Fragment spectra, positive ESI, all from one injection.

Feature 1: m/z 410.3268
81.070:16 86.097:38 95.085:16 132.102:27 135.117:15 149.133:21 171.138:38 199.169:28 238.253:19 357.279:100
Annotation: Composition C24H44NO4+; not identified further. (p = 1.00). Retention 342 s.
Peak assignments: 81.070 C6H9+; 95.085 C7H11+; 135.117 C10H15+; 149.133 C11H17+; 171.138 C10H19O2+; 199.169 C12H23O2+; 238.253 C16H32N+; 357.279 C24H37O2+

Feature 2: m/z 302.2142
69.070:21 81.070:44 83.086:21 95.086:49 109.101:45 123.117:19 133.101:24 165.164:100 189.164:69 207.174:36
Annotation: Ion formula probably C16H32NO2S+. (p = 0.81). Retention 343 s.
Peak assignments: 69.070 C5H9+; 81.070 C6H9+; 83.086 C6H11+; 95.086 C7H11+; 109.101 C8H13+; 123.117 C9H15+; 165.164 C12H21+; 189.164 C14H21+; 207.174 C14H23O+

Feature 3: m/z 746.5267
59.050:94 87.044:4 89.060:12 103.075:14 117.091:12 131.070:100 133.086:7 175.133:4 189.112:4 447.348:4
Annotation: C36H76NO14+; most likely C36H72O14 as [M+NH4]+. No structure assigned. Class: Organooxygen compounds. (p = 0.93). Retention 345 s.
Peak assignments: 59.050 C3H7O+; 89.060 C4H9O2+; 103.075 C5H11O2+; 117.091 C6H13O2+; 131.070 C6H11O3+; 175.133 C9H19O3+; 189.112 C9H17O4+
Structure candidates for C36H72O14 [M+NH4]+, most likely first: 0.16 CC(O)COC(C)COC(C)COC(C)COC(C)COC(C)COC(C)COC(C)COC(C)COC(C)COC(C)COCCC(=O)O; 0.84 none of these

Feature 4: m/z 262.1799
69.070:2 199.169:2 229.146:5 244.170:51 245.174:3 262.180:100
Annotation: C16H24NO2+; most likely C16H23NO2 as [M+H]+. No structure assigned. (p = 0.88). Retention 354 s.
Peak assignments: 244.170 C16H22NO+; 262.180 C16H24NO2+ precursor

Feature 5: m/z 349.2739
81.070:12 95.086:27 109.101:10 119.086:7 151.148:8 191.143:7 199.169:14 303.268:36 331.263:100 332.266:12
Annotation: Composition C22H37O3+; not identified further. (p = 1.00). Retention 354 s.
Peak assignments: 81.070 C6H9+; 95.086 C7H11+; 109.101 C8H13+; 119.086 C9H11+; 151.148 C11H19+; 191.143 C13H19O+; 199.169 C12H23O2+; 303.268 C21H35O+; 331.263 C22H35O2+
Structure candidates for C22H36O3 [M+H]+, most likely first: 0.06 CC=Cc1oc(CCCCCCCCCCCCC(=O)O)c(C)c1C (in silico); 0.06 CCCC=Cc1oc(CCCCCCCCCCC(=O)O)c(C)c1C; 0.88 none of these

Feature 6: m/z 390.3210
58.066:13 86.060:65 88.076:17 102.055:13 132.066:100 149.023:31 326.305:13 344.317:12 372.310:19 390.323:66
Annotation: C21H44NO5+; most likely C21H43NO5 as [M+H]+. No structure assigned. (p = 0.98). Retention 360 s.
Peak assignments: 58.066 C3H8N+; 86.060 C4H8NO+; 88.076 C4H10NO+; 102.055 C4H8NO2+; 132.066 C5H10NO3+; 326.305 C20H40NO2+; 344.317 C20H42NO3+; 372.310 C21H42NO4+; 390.323 C21H44NO5+ precursor

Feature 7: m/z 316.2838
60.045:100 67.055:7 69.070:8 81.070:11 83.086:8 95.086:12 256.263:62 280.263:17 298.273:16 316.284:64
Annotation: C18H38NO3+; most likely C18H37NO3 as [M+H]+. No structure assigned. (p = 0.79). Retention 361 s.
Peak assignments: 60.045 C2H6NO+; 67.055 C5H7+; 69.070 C5H9+; 81.070 C6H9+; 83.086 C6H11+; 95.086 C7H11+; 256.263 C16H34NO+; 280.263 C18H34NO+; 298.273 C18H36NO2+; 316.284 C18H38NO3+ precursor

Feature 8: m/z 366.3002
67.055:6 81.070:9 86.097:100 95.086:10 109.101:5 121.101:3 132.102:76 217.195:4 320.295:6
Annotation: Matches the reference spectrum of FA 16:2 amide of leucine: C22H39NO3, ion [M+H]+. Double-bond position and branching are not determined. Class: N-acyl amide. Retention 363 s.
Peak assignments: 67.055 C5H7+; 81.070 C6H9+; 86.097 C5H12N+; 95.086 C7H11+; 109.101 C8H13+; 121.101 C9H13+; 132.102 C6H14NO2+; 217.195 C16H25+; 320.295 C21H38NO+

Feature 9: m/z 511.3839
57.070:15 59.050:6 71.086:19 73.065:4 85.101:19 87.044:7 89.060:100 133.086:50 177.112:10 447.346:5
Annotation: C26H55O9+; most likely C26H54O9 as [M+H]+. No structure assigned. Class: Organooxygen compounds. (p = 0.93). Retention 370 s.
Peak assignments: 57.070 C4H9+; 59.050 C3H7O+; 71.086 C5H11+; 73.065 C4H9O+; 85.101 C6H13+; 87.044 C4H7O2+; 89.060 C4H9O2+; 177.112 C8H17O4+
Structure candidates for C26H54O9 [M+H]+, most likely first: 0.43 CCCCCCCCCCOCCOCCOCCOCCOCCOCCOCCOCCO; 0.57 none of these

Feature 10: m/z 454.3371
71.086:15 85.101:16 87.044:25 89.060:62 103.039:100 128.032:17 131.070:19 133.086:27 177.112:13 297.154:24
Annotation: C22H48NO8+; most likely C22H44O8 as [M+NH4]+. No structure assigned. (p = 0.97). Retention 372 s.
Peak assignments: 71.086 C5H11+; 85.101 C6H13+; 87.044 C4H7O2+; 89.060 C4H9O2+; 103.039 C4H7O3+; 131.070 C6H11O3+; 177.112 C8H17O4+; 297.154 C12H25O8+
Structure candidates for C22H44O8 [M+NH4]+, most likely first: 0.10 CCCCCCCCCCOCCOCCOCCOCCOCCOCC(=O)O; 0.03 CCCCCCCCCCOC(=O)COCCOCCOCCOCCOCCO (in silico); 0.87 none of these

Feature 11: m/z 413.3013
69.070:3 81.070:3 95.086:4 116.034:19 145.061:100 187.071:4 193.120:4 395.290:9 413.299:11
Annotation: Level 4: C22H41N2O5+. Retention 374 s.
Peak assignments: 116.034 C4H6NO3+; 145.061 C5H9N2O3+; 395.290 C22H39N2O4+; 413.299 C22H41N2O5+ precursor

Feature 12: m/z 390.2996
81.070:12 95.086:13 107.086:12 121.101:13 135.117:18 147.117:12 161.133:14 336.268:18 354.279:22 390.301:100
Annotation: Composition C24H40NO3+; not identified further. Class: Steroids and steroid derivatives. (p = 0.99). Retention 386 s.
Peak assignments: 81.070 C6H9+; 95.086 C7H11+; 107.086 C8H11+; 121.101 C9H13+; 135.117 C10H15+; 147.117 C11H15+; 161.133 C12H17+; 336.268 C24H34N+; 354.279 C24H36NO+; 390.301 C24H40NO3+ precursor

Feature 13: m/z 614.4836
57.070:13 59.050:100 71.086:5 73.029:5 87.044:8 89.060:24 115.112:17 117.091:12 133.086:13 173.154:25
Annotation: C31H68NO10+; most likely C31H64O10 as [M+NH4]+. No structure assigned. Class: Organooxygen compounds. (p = 0.92). Retention 408 s.
Peak assignments: 57.070 C4H9+; 59.050 C3H7O+; 71.086 C5H11+; 73.029 C3H5O2+; 87.044 C4H7O2+; 89.060 C4H9O2+; 115.112 C7H15O+; 117.091 C6H13O2+; 173.154 C10H21O2+
Structure candidates for C31H64O10 [M+NH4]+, most likely first: 0.46 CCCCOCC(C)OCC(C)OCC(C)OCC(C)OCC(C)OCC(C)OCC(C)OCC(C)OCC(C)O; 0.09 CCCCOC(C)COC(C)COC(C)COC(C)COC(C)COC(C)COC(C)COC(C)COC(C)CO; 0.45 none of these

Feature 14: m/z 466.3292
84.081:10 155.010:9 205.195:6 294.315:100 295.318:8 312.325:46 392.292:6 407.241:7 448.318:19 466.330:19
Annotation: C23H49NO6P+; most likely C23H48NO6P as [M+H]+. No structure assigned. (p = 0.95). Retention 417 s.
Peak assignments: 84.081 C5H10N+; 155.010 C3H8O5P+; 205.195 C15H25+; 294.315 C20H40N+; 312.325 C20H42NO+; 392.292 C20H43NO4P+; 448.318 C23H47NO5P+; 466.330 C23H49NO6P+ precursor

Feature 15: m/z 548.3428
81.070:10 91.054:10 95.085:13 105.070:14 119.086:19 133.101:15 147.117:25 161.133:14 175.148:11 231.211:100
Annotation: Ion formula probably C27H50NO10+. (p = 0.56). Retention 421 s.
Peak assignments: 81.070 C6H9+; 91.054 C7H7+; 95.085 C7H11+; 105.070 C8H9+; 119.086 C9H11+; 147.117 C11H15+; 161.133 C12H17+; 175.148 C13H19+; 231.211 C17H27+

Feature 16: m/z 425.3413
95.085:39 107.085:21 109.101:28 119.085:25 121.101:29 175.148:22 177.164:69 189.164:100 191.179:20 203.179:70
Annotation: Level 3: related to the [M+H-H2O]+ ion of Oleanolic acid, CC1(C)CCC2(C(=O)O)CCC3(C)C(=CCC4C5(C)CCC(O)C(C)(C)C5CCC43C)C2C1, with -CH2 (-14.0157 Da). That gives C29H45O2+. The scaffold is a hypothesis. Retention 429 s.
Peak assignments: 95.085 C7H11+; 107.085 C8H11+; 109.101 C8H13+; 119.085 C9H11+; 121.101 C9H13+; 175.148 C13H19+; 177.164 C13H21+; 189.164 C14H21+; 191.179 C14H23+; 203.179 C15H23+

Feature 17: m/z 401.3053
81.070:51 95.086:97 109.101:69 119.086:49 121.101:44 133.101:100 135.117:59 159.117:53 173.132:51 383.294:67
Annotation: Formula only (level 4): ion C26H41O3+; adduct uncertain. Retention 430 s.
Peak assignments: 81.070 C6H9+; 95.086 C7H11+; 109.101 C8H13+; 119.086 C9H11+; 121.101 C9H13+; 135.117 C10H15+; 159.117 C12H15+; 173.132 C13H17+; 383.294 C26H39O2+

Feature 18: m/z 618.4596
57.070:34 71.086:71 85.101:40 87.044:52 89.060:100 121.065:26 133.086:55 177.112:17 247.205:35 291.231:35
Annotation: C33H64NO9+; most likely C33H60O9 as [M+NH4]+. No structure assigned. (p = 0.94). Retention 431 s.
Peak assignments: 57.070 C4H9+; 71.086 C5H11+; 85.101 C6H13+; 87.044 C4H7O2+; 121.065 C8H9O+; 247.205 C17H27O+; 291.231 C19H31O2+

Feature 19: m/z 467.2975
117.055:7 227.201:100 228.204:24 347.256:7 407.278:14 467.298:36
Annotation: C24H44NaO7+; most likely C24H44O7 as [M+Na]+. No structure assigned. (p = 0.93). Retention 432 s.
Peak assignments: 117.055 C5H9O3+; 227.201 C14H27O2+; 347.256 C20H36NaO3+; 407.278 C22H40NaO5+; 467.298 C24H44NaO7+ precursor

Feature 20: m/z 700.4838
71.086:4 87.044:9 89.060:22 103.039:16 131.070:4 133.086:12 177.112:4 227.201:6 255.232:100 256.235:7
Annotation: C34H70NO13+; most likely C34H66O13 as [M+NH4]+. No structure assigned. (p = 0.98). Retention 434 s.
Peak assignments: 87.044 C4H7O2+; 89.060 C4H9O2+; 103.039 C4H7O3+; 227.201 C14H27O2+; 255.232 C16H31O2+
Structure candidates for C34H66O13 [M+NH4]+, most likely first: 0.15 CCCCCCCCCCCCCC(=O)OCCOCCOCCOCCOCCOCCOCCOCCOCCOCC(=O)O (in silico); 0.85 none of these

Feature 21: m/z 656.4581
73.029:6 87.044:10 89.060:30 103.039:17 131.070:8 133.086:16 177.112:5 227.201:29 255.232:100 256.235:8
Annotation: C32H66NO12+; most likely C32H62O12 as [M+NH4]+. No structure assigned. Class: Carboxylic acids and derivatives. (p = 0.97). Retention 436 s.
Peak assignments: 73.029 C3H5O2+; 87.044 C4H7O2+; 89.060 C4H9O2+; 103.039 C4H7O3+; 131.070 C6H11O3+; 177.112 C8H17O4+; 227.201 C14H27O2+; 255.232 C16H31O2+
Structure candidates for C32H62O12 [M+NH4]+, most likely first: 0.22 CCCCCCCCCCCCCC(=O)OCCOCCOCCOCCOCCOCCOCCOCCOCC(=O)O (in silico); 0.78 none of these

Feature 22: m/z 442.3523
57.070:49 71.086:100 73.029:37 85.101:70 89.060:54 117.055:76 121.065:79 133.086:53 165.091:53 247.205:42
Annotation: C25H48NO5+; most likely C25H44O5 as [M+NH4]+. No structure assigned. (p = 0.96). Retention 442 s.
Peak assignments: 57.070 C4H9+; 71.086 C5H11+; 73.029 C3H5O2+; 85.101 C6H13+; 117.055 C5H9O3+; 121.065 C8H9O+; 165.091 C10H13O2+

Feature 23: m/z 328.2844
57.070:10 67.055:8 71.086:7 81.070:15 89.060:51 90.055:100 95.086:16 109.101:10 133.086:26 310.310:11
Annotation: [M+H]+ of C19H37NO3. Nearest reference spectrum Ala-C16:0, CCCCCCCCCCCCCCCC(=O)NC(C)C(=O)O; the fit is partial, so an isomer is as likely. Branching and double-bond position are not determined by this spectrum. Retention 442 s.
Peak assignments: 57.070 C4H9+; 67.055 C5H7+; 71.086 C5H11+; 81.070 C6H9+; 90.055 C3H8NO2+; 95.086 C7H11+; 109.101 C8H13+

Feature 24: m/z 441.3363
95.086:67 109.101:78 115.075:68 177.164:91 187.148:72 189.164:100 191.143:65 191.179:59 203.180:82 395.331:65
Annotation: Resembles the [M+H]+ spectrum of Ursolic acid (CC1CCC2(C(=O)O)CCC3(C)C(=CCC4C5(C)CCC(O)C(C)(C)C5CCC43C)C2C1C, m/z 457.3676); the precursor differs by -CH4. That gives C29H44O3 ([M+H]+). The link is tentative. Retention 450 s.
Peak assignments: 95.086 C7H11+; 109.101 C8H13+; 177.164 C13H21+; 187.148 C14H19+; 189.164 C14H21+; 191.143 C13H19O+; 191.179 C14H23+; 203.180 C15H23+; 395.331 C28H43O+

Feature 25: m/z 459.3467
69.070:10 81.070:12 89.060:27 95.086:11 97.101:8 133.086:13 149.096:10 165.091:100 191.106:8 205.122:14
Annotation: C29H47O4+; most likely C29H46O4 as [M+H]+. No structure assigned. (p = 0.94). Retention 463 s.
Peak assignments: 69.070 C5H9+; 81.070 C6H9+; 95.086 C7H11+; 97.101 C7H13+; 149.096 C10H13O+; 165.091 C10H13O2+; 191.106 C12H15O2+; 205.122 C13H17O2+
Structure candidates for C29H46O4 [M+H]+, most likely first: 0.12 CC(=CCCC(C)CCCC(C)CCCC1(C)CCc2c(C)c(O)c(C)c(C)c2O1)C(=O)O (in silico); 0.03 Cc1c(C)c2c(c(C=O)c1O)CCC(C)(C(=O)CCC(C)CCCC(C)CCCC(C)C)O2; 0.85 none of these

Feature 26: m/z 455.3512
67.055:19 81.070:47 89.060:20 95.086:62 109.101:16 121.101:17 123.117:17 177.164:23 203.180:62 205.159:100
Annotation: Composition C30H47O3+; not identified further. (p = 1.00). Retention 473 s.
Peak assignments: 67.055 C5H7+; 81.070 C6H9+; 95.086 C7H11+; 109.101 C8H13+; 121.101 C9H13+; 123.117 C9H15+; 177.164 C13H21+; 203.180 C15H23+; 205.159 C14H21O+

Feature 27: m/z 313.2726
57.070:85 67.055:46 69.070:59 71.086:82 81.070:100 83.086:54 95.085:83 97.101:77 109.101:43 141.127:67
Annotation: Composition C19H37O3+; not identified further. Class: Fatty Acyls. (p = 1.00). Retention 477 s.
Peak assignments: 57.070 C4H9+; 67.055 C5H7+; 69.070 C5H9+; 71.086 C5H11+; 81.070 C6H9+; 83.086 C6H11+; 95.085 C7H11+; 97.101 C7H13+; 109.101 C8H13+; 141.127 C9H17O+

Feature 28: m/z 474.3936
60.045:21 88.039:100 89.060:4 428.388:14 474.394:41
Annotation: C30H52NO3+; most likely C30H51NO3 as [M+H]+. No structure assigned. (p = 0.78). Retention 484 s.
Peak assignments: 60.045 C2H6NO+; 88.039 C3H6NO2+; 428.388 C29H50NO+; 474.394 C30H52NO3+ precursor
Structure candidates for C30H51NO3 [M+H]+, most likely first: 0.19 CC(C)CCCC(C)C1CCC2C3CC=C4CC(NC(CO)C(=O)O)CCC4(C)C3CCC12C; 0.05 CC(C)CCCC(C)C1CCC2C3CC=C4CC(OC(=O)C(N)CO)CCC4(C)C3CCC12C; 0.76 none of these

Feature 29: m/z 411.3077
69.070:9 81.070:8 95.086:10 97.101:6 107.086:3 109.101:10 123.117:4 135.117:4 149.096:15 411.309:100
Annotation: Composition C22H44NaO5+; not identified further. Another ion of the same compound would help confirm this. (p = 0.91). Retention 485 s.
Peak assignments: 69.070 C5H9+; 81.070 C6H9+; 95.086 C7H11+; 97.101 C7H13+; 107.086 C8H11+; 109.101 C8H13+; 123.117 C9H15+; 135.117 C10H15+; 149.096 C10H13O+; 411.309 C22H44NaO5+ precursor

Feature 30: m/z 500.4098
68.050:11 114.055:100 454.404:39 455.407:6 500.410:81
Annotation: Ion formula probably C32H54NO3+. Class: Steroids and steroid derivatives. (p = 0.71). Retention 490 s.
Peak assignments: 68.050 C4H6N+; 114.055 C5H8NO2+; 454.404 C31H52NO+; 500.410 C32H54NO3+ precursor

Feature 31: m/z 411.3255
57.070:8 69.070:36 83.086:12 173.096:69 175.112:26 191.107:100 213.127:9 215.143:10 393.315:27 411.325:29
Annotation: Composition C28H43O2+; not identified further. Class: Steroids and steroid derivatives. (p = 1.00). Retention 490 s.
Peak assignments: 57.070 C4H9+; 69.070 C5H9+; 83.086 C6H11+; 173.096 C12H13O+; 175.112 C12H15O+; 191.107 C12H15O2+; 213.127 C15H17O+; 215.143 C15H19O+; 393.315 C28H41O+; 411.325 C28H43O2+ precursor

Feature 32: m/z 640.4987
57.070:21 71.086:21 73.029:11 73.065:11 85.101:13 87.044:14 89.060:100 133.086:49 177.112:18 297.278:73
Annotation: C33H70NO10+; most likely C33H66O10 as [M+NH4]+. No structure assigned. (p = 0.91). Retention 496 s.
Peak assignments: 57.070 C4H9+; 71.086 C5H11+; 73.029 C3H5O2+; 73.065 C4H9O+; 85.101 C6H13+; 87.044 C4H7O2+; 89.060 C4H9O2+; 177.112 C8H17O4+; 297.278 C19H37O2+
Structure candidates for C33H66O10 [M+NH4]+, most likely first: 0.19 CCCCCCCCCCCCCCCCC(=O)OCCOCCOCCOCCOCCOCCOCCOCCO (in silico); 0.81 none of these

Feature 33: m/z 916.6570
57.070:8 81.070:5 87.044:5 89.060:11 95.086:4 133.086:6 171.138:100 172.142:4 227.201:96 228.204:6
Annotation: C46H94NO16+; most likely C46H90O16 as [M+NH4]+. No structure assigned. (p = 0.93). Retention 502 s.
Peak assignments: 57.070 C4H9+; 81.070 C6H9+; 87.044 C4H7O2+; 89.060 C4H9O2+; 95.086 C7H11+; 171.138 C10H19O2+; 227.201 C14H27O2+
Structure candidates for C46H90O16 [M+NH4]+, most likely first: 0.22 CCCCCCCCCCCC(=O)OCCOCCOCCOCCOCCOCCOCCOCCOCCOCCOCCOCCOCCOC(=O)CCCCCCC (in silico); 0.78 none of these

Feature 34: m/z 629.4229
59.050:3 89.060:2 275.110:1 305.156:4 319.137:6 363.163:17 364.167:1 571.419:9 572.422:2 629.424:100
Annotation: C32H62NaO10+; most likely C32H62O10 as [M+Na]+. No structure assigned. Class: Carboxylic acids and derivatives. (p = 0.95). Retention 510 s.
Peak assignments: 59.050 C3H7O+; 89.060 C4H9O2+; 275.110 C10H20NaO7+; 305.156 C12H26NaO7+; 319.137 C12H24NaO8+; 363.163 C14H28NaO9+; 629.424 C32H62NaO10+ precursor
Structure candidates for C32H62O10 [M+Na]+, most likely first: 0.51 CCCCCCCCCCCCCCCCCC(=O)OCCOCCOCCOCCOCCOCCOCC(=O)O; 0.49 none of these

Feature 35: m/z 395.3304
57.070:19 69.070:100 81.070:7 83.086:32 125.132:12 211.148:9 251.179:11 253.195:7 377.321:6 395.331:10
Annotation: Composition C28H43O+; not identified further. Class: Steroids and steroid derivatives. (p = 1.00). Retention 511 s.
Peak assignments: 57.070 C4H9+; 69.070 C5H9+; 81.070 C6H9+; 83.086 C6H11+; 125.132 C9H17+; 211.148 C16H19+; 251.179 C19H23+; 253.195 C19H25+; 377.321 C28H41+; 395.331 C28H43O+ precursor

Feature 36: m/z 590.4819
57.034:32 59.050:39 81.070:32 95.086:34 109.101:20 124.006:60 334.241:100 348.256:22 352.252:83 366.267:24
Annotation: C33H68NO5S+; most likely C33H67NO5S as [M+H]+. No structure assigned. Class: Fatty Acyls. (p = 0.93). Retention 514 s.
Peak assignments: 57.034 C3H5O+; 59.050 C3H7O+; 81.070 C6H9+; 95.086 C7H11+; 109.101 C8H13+; 124.006 C2H6NO3S+; 334.241 C17H36NO3S+; 348.256 C18H38NO3S+; 352.252 C17H38NO4S+; 366.267 C18H40NO4S+
Structure candidates for C33H67NO5S [M+H]+, most likely first: 0.13 2-(hexadecanoylamino)-3-hydroxyheptadecane-1-sulfonic acid, CCCCCCCCCCCCCCCC(=O)NC(CS(=O)(=O)O)C(O)CCCCCCCCCCCCCC; 0.03 CC(C)CCCCCCCCCCCCC(=O)NC(CS(=O)(=O)O)C(O)CCCCCCCCCCCC(C)C (in silico); 0.84 none of these

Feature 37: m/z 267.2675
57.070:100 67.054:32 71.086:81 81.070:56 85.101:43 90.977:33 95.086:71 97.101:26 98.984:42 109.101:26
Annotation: Composition C18H35O+; not identified further. Class: Fatty Acyls. (p = 1.00). Retention 521 s.
Peak assignments: 57.070 C4H9+; 67.054 C5H7+; 71.086 C5H11+; 81.070 C6H9+; 85.101 C6H13+; 95.086 C7H11+; 97.101 C7H13+; 109.101 C8H13+

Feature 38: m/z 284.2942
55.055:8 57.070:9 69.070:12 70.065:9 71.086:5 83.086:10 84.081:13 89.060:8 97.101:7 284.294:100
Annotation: Composition C18H38NO+; not identified further. (p = 1.00). Retention 533 s.
Peak assignments: 55.055 C4H7+; 57.070 C4H9+; 69.070 C5H9+; 70.065 C4H8N+; 71.086 C5H11+; 83.086 C6H11+; 84.081 C5H10N+; 97.101 C7H13+; 284.294 C18H38NO+ precursor

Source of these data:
Organism or sample type: Homo sapiens
Acquired on: Q Exactive
Study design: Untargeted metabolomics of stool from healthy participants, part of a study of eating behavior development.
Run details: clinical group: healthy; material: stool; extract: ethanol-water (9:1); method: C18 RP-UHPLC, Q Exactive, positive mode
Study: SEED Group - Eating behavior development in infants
Keywords: Metabolomics
Repository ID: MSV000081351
